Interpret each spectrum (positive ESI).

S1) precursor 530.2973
ion at 120.081, 385 [C8H10N+]
ion at 127.086, 388 [C6H11N2O+]
ion at 155.081, 579 [C7H11N2O2+]
ion at 183.149, 81 [C10H19N2O+]
ion at 217.133, 319 [C13H17N2O+]
ion at 229.154, 999 [C11H21N2O3+]
ion at 245.128, 184 [C14H17N2O2+]
ion at 286.175, 371 [C13H24N3O4+]
ion at 383.229, 307 [C18H31N4O5+]
ion at 530.297, 479 [precursor]
C27H40N5O6+; most likely C27H39N5O6 as [M+H]+. No structure assigned. Retention time: 154 s.
Ranked candidates for C27H39N5O6 [M+H]+: CCC(C)C(NC(=O)C1CCCN1C(=O)CNC(=O)C1CCCN1C(=O)C(N)Cc1ccccc1)C(=O)O 30% | CC(C)CC(NC(=O)C1CCCN1C(=O)CNC(=O)C1CCCN1C(=O)C(N)Cc1ccccc1)C(=O)O (in silico) 7% | none of these 63%

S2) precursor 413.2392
ion at 86.096, 330 [C5H12N+]
ion at 114.091, 109 [C6H12NO+]
ion at 127.086, 238 [C6H11N2O+]
ion at 155.081, 234 [C7H11N2O2+]
ion at 169.133, 169 [C9H17N2O+]
ion at 181.097, 410 [C9H13N2O2+]
ion at 215.139, 999 [C10H19N2O3+]
ion at 272.160, 136 [C12H22N3O4+]
ion at 296.160, 136 [C14H22N3O4+]
ion at 395.228, 313 [C19H31N4O5+ (loss of H2O)]
C19H33N4O6+; most likely C19H32N4O6 as [M+H]+. No structure assigned. Likely class: Polypeptides. Retention time: 154 s.

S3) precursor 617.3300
ion at 86.096, 193 [C5H12N+]
ion at 120.081, 176 [C8H10N+]
ion at 127.086, 457 [C6H11N2O+]
ion at 155.081, 464 [C7H11N2O2+]
ion at 183.149, 999 [C10H19N2O+]
ion at 211.144, 524 [C11H19N2O2+]
ion at 217.134, 92 [C13H17N2O+]
ion at 284.139, 121 [C16H18N3O2+]
ion at 302.149, 81 [C16H20N3O3+]
ion at 316.186, 669 [C14H26N3O5+]
C30H45N6O8+; most likely C30H44N6O8 as [M+H]+. No structure assigned. Retention time: 154 s.
Ranked candidates for C30H44N6O8 [M+H]+: CC(C)CC(NC(=O)C1CCCN1C(=O)C(Cc1ccccc1)NC(=O)C1CCCN1C(=O)CN)C(=O)NC(CO)C(=O)O (in silico) 8% | CCC(C)C(NC(=O)C1CCCN1C(=O)C(Cc1ccccc1)NC(=O)C1CCCN1C(=O)CN)C(=O)NC(CO)C(=O)O (in silico) 8% | none of these 84%

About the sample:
Source: Pseudomonas
Instrument: Q Exactive
Title: Fractions Pseudomonas
